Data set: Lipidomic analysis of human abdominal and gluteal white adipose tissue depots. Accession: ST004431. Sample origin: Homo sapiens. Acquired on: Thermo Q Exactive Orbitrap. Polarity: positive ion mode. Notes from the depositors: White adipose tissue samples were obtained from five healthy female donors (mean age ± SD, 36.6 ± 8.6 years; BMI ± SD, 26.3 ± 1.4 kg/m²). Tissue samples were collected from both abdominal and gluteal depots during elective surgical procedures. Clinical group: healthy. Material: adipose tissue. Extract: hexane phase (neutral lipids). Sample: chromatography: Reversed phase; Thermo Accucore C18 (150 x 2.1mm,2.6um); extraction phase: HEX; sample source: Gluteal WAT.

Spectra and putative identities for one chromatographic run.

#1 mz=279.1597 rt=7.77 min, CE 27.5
strong (>30%): 80.9486 149.0237 [C8H5O3+]
medium (5-30%): 57.0708 [C4H9+] 67.0551 [C5H7+] 71.0864 [C5H11+] 81.0706 [C6H9+] 87.0448 [C4H7O2+] 90.9773 95.0862 [C7H11+] 101.0603 [C5H9O2+] 164.9209 167.0343 [C8H7O4+] 191.0708 [C11H11O3+ loss of C5H12O] 209.0813 [C11H13O4+ loss of C5H10]
weak (<5%): 93.0705 96.9638 107.0859 [C8H11+] 109.1016 121.1016 123.1171
What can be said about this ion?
Likely formula C16H22O4 ([M+H]+, ion C16H23O4+). (p = 0.95).
Structure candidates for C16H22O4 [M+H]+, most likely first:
- 6% 2-O-pentan-2-yl 1-O-propyl benzene-1,2-dicarboxylate, CCCOC(=O)c1ccccc1C(=O)OC(C)CCC
- 4% Dibutyl phthalate, CCCCOC(=O)c1ccccc1C(=O)OCCCC
- 3% Diisobutyl phthalate, CC(C)COC(=O)c1ccccc1C(=O)OCC(C)C
- 87% something else

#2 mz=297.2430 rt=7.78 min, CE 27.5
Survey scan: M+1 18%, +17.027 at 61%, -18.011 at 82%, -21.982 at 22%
strong (>30%): 57.0708 [C4H9+] 67.0551 [C5H7+] 69.0706 [C5H9+] 71.0862 [C5H11+] 81.0706 [C6H9+] 83.0863 [C6H11+] 85.1018 [C6H13+] 95.0861 [C7H11+] 96.9642 97.1017 [C7H13+] 107.0861 [C8H11+] 109.1017 [C8H13+] 121.1017 123.1172 135.1172 183.1382 [C11H19O2+] 261.2217 [C18H29O+ loss of 2 H2O] 279.2326 [C18H31O2+ loss of H2O] 297.2407 [C18H33O3+ (precursor)]
medium (5-30%): 89.0604 93.0705 [C7H9+] 119.0861 [C9H11+] 133.1017 [C10H13+] 137.1326 [C10H17+] 149.1326 169.1226 [C10H17O2+] 180.8947 243.2112 [C18H27+ loss of 3 H2O]
Annotation?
Composition C18H33O3+; not identified further. (p = 1.00)

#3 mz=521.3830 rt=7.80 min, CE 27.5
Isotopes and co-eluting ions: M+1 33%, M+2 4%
strong (>30%): 57.0708 [C4H9+] 127.1122 [C8H15O+] 327.2532 [C17H36NaO4+] 355.2849 377.2666 [C21H38NaO4+] 521.3824 [C29H54NaO6+ (precursor)]
medium (5-30%): 57.9312 67.0551 [C5H7+] 71.0863 [C5H11+] 81.0706 [C6H9+] 83.0863 [C6H11+] 85.1019 [C6H13+] 95.0861 [C7H11+] 96.9224 96.9625 96.9659 109.1017 [C8H13+] 137.1327 [C10H17+] 145.1227 [C8H17O2+] 155.1433 [C10H19O+] 164.9206 232.9087 349.2359 [C19H34NaO4+] 385.1787
weak (<5%): 105.0704 [C8H9+] 133.0867 173.1543 [C10H21O2+] 249.8997
Identity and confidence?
Likely formula C29H54O6 ([M+Na]+, ion C29H54NaO6+). Class: Glycerolipids. (p = 0.97)

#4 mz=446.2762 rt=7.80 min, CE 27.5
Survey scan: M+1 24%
strong (>30%): 83.0863 [C6H11+] 111.0446 [C6H7O2+] 129.0550 [C6H9O3+] 147.0655 [C6H11O4+] 183.1019 [C10H15O3+] 201.1126 [C10H17O4+] 211.1333 [C12H19O3+] 229.1438 [C12H21O4+]
medium (5-30%): 55.0551 [C4H7+] 71.0500 [C4H7O+] 81.0706 [C6H9+] 96.9620 96.9654 101.0603 [C5H9O2+] 101.0968 [C6H13O+] 103.0395 [C4H7O3+] 133.0863 [C6H13O3+] 141.0913 [C8H13O2+] 164.9211 171.1021 [C9H15O3+] 189.1131 [C9H17O4+] 224.8766 271.1911 [C15H27O4+] 283.1909 [C16H27O4+] 289.2014 [C15H29O5+] 313.2739 339.1808 429.2490 [C22H37O8+ loss of NH3]
Best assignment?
Likely formula C22H36O8 ([M+NH4]+, ion C22H40NO8+). (p = 0.91).
Structure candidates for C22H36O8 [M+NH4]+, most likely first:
- 9% O=C1CCCCC(=O)OCCCCOC(=O)CCCCC(=O)OCCCCCCO1 (in silico)
- 4% CC1(C)COC(=O)CCCCC(=O)OCC(C)(C)COC(=O)CCCCC(=O)OC1
- 3% O=C1CCCCCCC(=O)OCCCCOC(=O)CCCCC(=O)OCCCCO1 (in silico)
- 84% something else

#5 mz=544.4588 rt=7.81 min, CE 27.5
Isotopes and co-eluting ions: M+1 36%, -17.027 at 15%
strong (>30%): 57.0707 [C4H9+] 96.9643 127.1121 [C8H15O+] 155.1432 [C10H19O+] 355.2849 [C21H39O4+] 383.3170 [C23H43O4+]
medium (5-30%): 71.0863 [C5H11+] 77.9414 80.9485 81.0706 [C6H9+] 83.0861 [C6H11+] 85.1019 [C6H13+] 90.9773 95.0862 [C7H11+] 97.1017 [C7H13+] 109.1018 [C8H13+] 137.1326 [C10H17+] 154.0389 164.9206 227.1277 229.1438 [C12H21O4+] 232.9118 269.0775 292.8638 306.8521 451.3649 462.1865 509.3856
What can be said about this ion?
Likely formula C31H58O6 ([M+NH4]+, ion C31H62NO6+). (p = 0.96)

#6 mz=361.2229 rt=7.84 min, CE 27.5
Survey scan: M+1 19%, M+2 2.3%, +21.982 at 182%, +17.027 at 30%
strong (>30%): 129.0187 [C5H5O4+] 185.0813 [C9H13O4+]
medium (5-30%): 157.0135 [C6H5O5+] 245.1389
weak (<5%): 57.0707 [C4H9+] 189.0763
What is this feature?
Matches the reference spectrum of Tributyl citrate. Formula C18H32O7, ion [M+H]+, structure CCCCOC(=O)CC(O)(CC(=O)OCCCC)C(=O)OCCCC. Stereochemistry is not determined.

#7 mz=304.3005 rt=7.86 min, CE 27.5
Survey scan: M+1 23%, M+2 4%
strong (>30%): 304.3004 [C21H38N+ (precursor)]
medium (5-30%): 58.0660 [C3H8N+] 91.0548 [C7H7+] 182.1180 212.2377 [C14H30N+ loss of C7H8]
weak (<5%): 65.9739 65.9759 82.9455 90.9771 96.9654 107.9673 111.1173
Best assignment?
Benzododecinium, CCCCCCCCCCCC[N+](C)(C)Cc1ccccc1 or a close isomer (C21H38N, [M]+). (p = 0.98).
Structure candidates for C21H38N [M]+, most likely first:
- 98% Benzododecinium, CCCCCCCCCCCC[N+](C)(C)Cc1ccccc1
- 2% something else

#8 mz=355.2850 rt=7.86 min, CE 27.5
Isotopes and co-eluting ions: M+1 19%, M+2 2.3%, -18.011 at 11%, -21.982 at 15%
strong (>30%): 57.0708 [C4H9+] 71.0863 [C5H11+] 95.0861 [C7H11+] 127.1122 [C8H15O+]
medium (5-30%): 67.0551 [C5H7+] 69.0707 [C5H9+] 81.0706 [C6H9+] 82.9456 83.0862 [C6H11+] 85.1019 [C6H13+] 90.9773 97.1018 [C7H13+] 109.1017 [C8H13+] 137.1330 [C10H17+] 145.1226 [C8H17O2+] 155.1433 [C10H19O+] 173.1540 [C10H21O2+] 355.2842 [C21H39O4+ (precursor)]
weak (<5%): 59.0500 91.0580 103.0759 123.1173 205.1801 [C11H25O3+]
What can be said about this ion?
Composition C21H39O4+; not identified further. Possibly formed in the source. (p = 0.98)

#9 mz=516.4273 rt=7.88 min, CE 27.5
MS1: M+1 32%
strong (>30%): 57.0708 [C4H9+] 127.1122 [C8H15O+] 327.2535 [C19H35O4+] 355.2849 [C21H39O4+]
medium (5-30%): 67.0550 [C5H7+] 71.0863 [C5H11+] 81.0706 [C6H9+] 85.1019 [C6H13+] 95.0861 [C7H11+] 109.1017 [C8H13+] 145.1226 [C8H17O2+] 155.1433 [C10H19O+] 173.1539 [C10H21O2+] 205.1802 [C11H25O3+]
weak (<5%): 137.1328 187.1697
Annotation?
Likely formula C29H54O6 ([M+NH4]+, ion C29H58NO6+). Class: Glycerolipids. (p = 1.00)

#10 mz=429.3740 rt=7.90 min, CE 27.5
strong (>30%): 165.0914 [C10H13O2+]
medium (5-30%): 57.0708 [C4H9+] 71.0863 [C5H11+] 80.9486 81.0706 [C6H9+] 83.0863 [C6H11+] 85.1019 [C6H13+] 95.0862 [C7H11+] 96.9627 109.1017 [C8H13+] 111.0446 [C6H7O2+] 129.0550 147.0655 149.0965 [C10H13O+] 163.1121 [C11H15O+] 164.9209 175.1124 [C12H15O+] 177.0914 [C11H13O2+] 191.1069 [C12H15O2+] 201.1127 205.1227 [C13H17O2+] 219.1386 [C14H19O2+] 233.1534 371.1632 429.3725 [C29H49O2+ (precursor)]
weak (<5%): 55.0551 [C4H7+] 82.9456 96.9662
Best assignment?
Composition C29H49O2+; not identified further. (p = 0.99).
Structure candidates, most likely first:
- 12% Cc1c(C)c2c(c(C)c1O)C=CC(C)(CCCC(C)CCCC(C)CCCC(C)C)O2 as [M+H]+
- 9% Tocopherylquinone, CC1=C(C)C(=O)C(CCC(C)(O)CCCC(C)CCCC(C)CCCC(C)C)=C(C)C1=O as [M+H-H2O]+
- 4% Cc1c(C)c2c(c(C)c1O)CCC(C)(CCCC(C)CCCC(C)CCCC(C)(C)O)O2 as [M+H-H2O]+
- 3% 13-hydroxy-alpha-tocopherol, Cc1c(C)c2c(c(C)c1O)CCC(C)(CCCC(C)CCCC(C)CCCC(C)CO)O2 as [M+H-H2O]+
- 72% something else

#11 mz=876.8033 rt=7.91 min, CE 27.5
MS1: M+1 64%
strong (>30%): 95.0862 [C7H11+] 577.5201 [C37H69O4+] 603.5359 [C39H71O4+]
medium (5-30%): 67.0551 [C5H7+] 69.0707 [C5H9+] 71.0864 [C5H11+] 81.0706 [C6H9+] 83.0863 [C6H11+] 85.1019 [C6H13+] 97.1018 [C7H13+] 109.1017 [C8H13+] 111.1173 [C8H15+] 121.1016 123.1172 135.1172 137.1329 [C10H17+] 149.1329 247.2426 [C18H31+] 265.2532 [C18H33O+]
weak (<5%): 93.0705 107.0860 [C8H11+] 151.1487 153.1278 239.2371 339.2902 575.5059
Identity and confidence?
Lipid: TG 52:2 (C55H102O6, [M+NH4]+). Sum composition; the individual chains are not resolved.

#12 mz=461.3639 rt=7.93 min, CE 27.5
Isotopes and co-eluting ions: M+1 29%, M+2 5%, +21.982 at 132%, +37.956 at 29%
strong (>30%): 57.0708 [C4H9+] 71.0863 [C5H11+] 85.1019 [C6H13+] 149.0237 [C8H5O3+]
medium (5-30%): 89.0603 99.1174 [C7H15+] 133.0863 135.1171 191.0709 [C11H11O3+] 209.0811 [C11H13O4+]
weak (<5%): 96.9630 167.0342 [C8H7O4+]
What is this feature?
Tentative composition C29H49O4+. (p = 0.72)
